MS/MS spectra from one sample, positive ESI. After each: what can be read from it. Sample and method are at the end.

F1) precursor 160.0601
ions = {42.0347: (57, "C2H4N+"), 44.0505: (8, "C2H6N+"), 44.9920: 5, 45.0345: (16, "C2H5O+"), 51.9407: 6, 52.9481: 6, 55.0547: (10, "C4H7+"), 56.0503: (100, "C3H6N+"), 57.0696: (7, "C4H9+"), 58.0297: (16, "C2H4NO+"), 59.0135: (14, "C2H3O2+"), 60.0448: (23, "C2H6NO+"), 71.0689: 6, 72.9372: 6, 74.0607: (33, "C3H8NO+"), 83.0481: (7, "C5H7O+"), 86.0603: (87, "C4H8NO+"), 88.0398: (16, "C3H6NO2+"), 101.0471: 5, 114.0537: (13, "C5H8NO2+"), 114.9576: 6, 117.0577: 10}
Annotation: Composition C6H10NO4+; not identified further.

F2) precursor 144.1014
ions = {41.0396: (46, "C3H5+"), 43.0549: (10, "C3H7+"), 55.0541: (12, "C4H7+"), 55.9349: 41, 56.0494: (7, "C3H6N+"), 58.0665: 27, 69.0345: (100, "C4H5O+"), 70.0665: 8, 72.9374: 4, 77.0380: 3, 83.9313: 10, 83.9391: 7, 84.9599: 5, 96.0815: (5, "C6H10N+"), 98.0617: 3, 98.0970: (37, "C6H12N+"), 98.9594: 5, 109.0609: 3, 112.0746: 4, 112.1107: 6, 117.0686: 4, 126.0913: (62, "C7H12NO+")}
Annotation: Composition C7H14NO2+; not identified further.

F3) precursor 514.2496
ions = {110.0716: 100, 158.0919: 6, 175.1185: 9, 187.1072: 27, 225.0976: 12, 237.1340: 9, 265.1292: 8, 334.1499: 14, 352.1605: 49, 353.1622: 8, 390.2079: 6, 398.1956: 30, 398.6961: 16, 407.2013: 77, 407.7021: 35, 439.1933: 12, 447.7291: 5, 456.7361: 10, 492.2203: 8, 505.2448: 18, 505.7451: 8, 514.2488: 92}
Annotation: No confident match or formula.

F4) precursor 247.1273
ions = {44.0504: (8, "C2H6N+"), 46.0292: (6, "CH4NO+"), 56.0496: (5, "C3H6N+"), 57.0704: (5, "C4H9+"), 70.0298: (24, "C3H4NO+"), 72.0808: (6, "C4H10N+"), 74.0250: 15, 86.0964: (100, "C5H12N+"), 108.0816: 4, 114.0547: (6, "C5H8NO2+"), 115.0526: 5, 118.0840: 5, 132.0647: (11, "C5H10NO3+"), 132.0996: 17, 155.1159: 8, 156.0795: 4, 160.0708: 6, 183.1124: (5, "C9H15N2O2+"), 184.0741: 7, 184.1120: 7, 188.0736: 6, 188.1053: 10}
Annotation: C10H19N2O5+; most likely C10H18N2O5 as [M+H]+. No structure assigned.
Chance of each structure for C10H18N2O5 [M+H]+: beta-Aspartylleucine, CC(C)CC(NC(=O)CC(N)C(=O)O)C(=O)O, p=50%; something else, p=50%

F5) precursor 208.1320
ions = {43.0177: (8, "C2H3O+"), 53.0379: (10, "C4H5+"), 58.0652: (8, "C3H8N+"), 59.0731: 24, 60.0814: (65, "C3H10N+"), 69.0577: 7, 72.9366: 11, 79.0546: (22, "C6H7+"), 103.0546: (87, "C8H7+"), 105.0710: 8, 107.0491: (87, "C7H7O+"), 119.0846: (8, "C9H11+"), 121.0636: (13, "C8H9O+"), 126.0458: 8, 131.0494: (84, "C9H7O+"), 149.0586: (27, "C9H9O2+"), 162.9832: 19, 178.9814: 10, 190.0451: 11, 190.1181: 8, 190.9790: 12, 208.1339: (100, "C12H18NO2+ (precursor)")}
Annotation: Composition C12H18NO2+; not identified further.

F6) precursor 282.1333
ions = {57.0343: (12, "C3H5O+"), 69.0705: (8, "C5H9+"), 71.0498: (7, "C4H7O+"), 84.0453: (9, "C4H6NO+"), 91.0547: (12, "C7H7+"), 97.0261: 6, 99.0432: (9, "C5H7O2+"), 105.0707: (38, "C8H9+"), 120.0807: (100, "C8H10N+"), 127.0377: (8, "C6H7O3+"), 130.0643: (15, "C9H8N+"), 132.0801: (97, "C9H10N+"), 134.0970: (25, "C9H12N+"), 144.0798: (30, "C10H10N+"), 150.0186: (7, "C7H4NO3+"), 160.0588: 8, 162.0889: 8, 168.0298: (8, "C7H6NO4+"), 172.0732: 6, 204.0991: 8, 246.1120: (9, "C14H16NO3+"), 264.1218: (91, "C14H18NO4+")}
Annotation: Composition C14H20NO5+; not identified further.
Chance of each structure for C14H21NO6 [M+H-H2O]+: O=C(CNCC(O)c1ccccc1)C(O)C(O)C(O)CO (in silico), p=12%; OCC1OC(O)(CNCC(O)c2ccccc2)C(O)C1O (in silico), p=5%; O=CC(NCC(O)c1ccccc1)C(O)C(O)C(O)CO (in silico), p=3%; something else, p=80%

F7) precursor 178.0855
ions = {56.9657: 3, 58.0656: 4, 62.9888: 4, 63.0060: 3, 77.0374: 2, 79.0542: (7, "C6H7+"), 91.0551: (29, "C7H7+"), 94.0511: 5, 96.0461: 5, 103.0543: (14, "C8H7+"), 105.0701: (56, "C8H9+"), 107.0489: 3, 107.0595: 4, 115.0548: (11, "C9H7+"), 117.0577: (23, "C8H7N+•"), 118.9194: 7, 119.0758: 2, 120.0471: 4, 120.0809: (24, "C8H10N+"), 122.0912: 2, 130.0655: (64, "C9H8N+"), 132.0811: (100, "C9H10N+")}
Annotation: Composition C10H12NO2+; not identified further.
Chance of each structure for C10H11NO2 [M+H]+: 1,2,3,4-Tetrahydroisoquinoline-3-carboxylic acid, O=C(O)C1Cc2ccccc2CN1, p=19%; something else, p=81%

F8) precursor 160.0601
ions = {42.0347: (46, "C2H4N+"), 43.0192: 10, 44.0505: (15, "C2H6N+"), 45.0350: 11, 56.0504: (100, "C3H6N+"), 58.0293: (10, "C2H4NO+"), 60.0458: 43, 68.0504: (10, "C4H6N+"), 74.0612: (67, "C3H8NO+"), 79.0547: 6, 83.9754: 53, 86.0607: (59, "C4H8NO+"), 97.9351: 12, 101.0602: (18, "C5H9O2+"), 114.0537: (17, "C5H8NO2+"), 115.0534: 10, 131.0682: 8, 132.0425: 9, 132.0646: (13, "C5H10NO3+"), 133.0845: 21, 142.0635: 6, 143.0624: 7}
Annotation: C6H10NO4+; most likely C6H9NO4 as [M+H]+. No structure assigned. Class: Carboxylic acids and derivatives.
Chance of each structure: 2-(2-oxomorpholin-4-yl)acetic acid, O=C(O)CN1CCOC(=O)C1 as [M+H]+, p=32%; N-(2-hydroxyethyl)iminodiacetic acid, O=C(O)CN(CCO)CC(=O)O as [M+H-H2O]+, p=23%; 4-(2-hydroxyethyl)morpholine-2,5-dione, O=C1CN(CCO)C(=O)CO1 as [M+H]+, p=7%; something else, p=38%

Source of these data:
Organism or sample type: Homo sapiens
Acquired on: 6545 Q-TOF LC/MS
Title: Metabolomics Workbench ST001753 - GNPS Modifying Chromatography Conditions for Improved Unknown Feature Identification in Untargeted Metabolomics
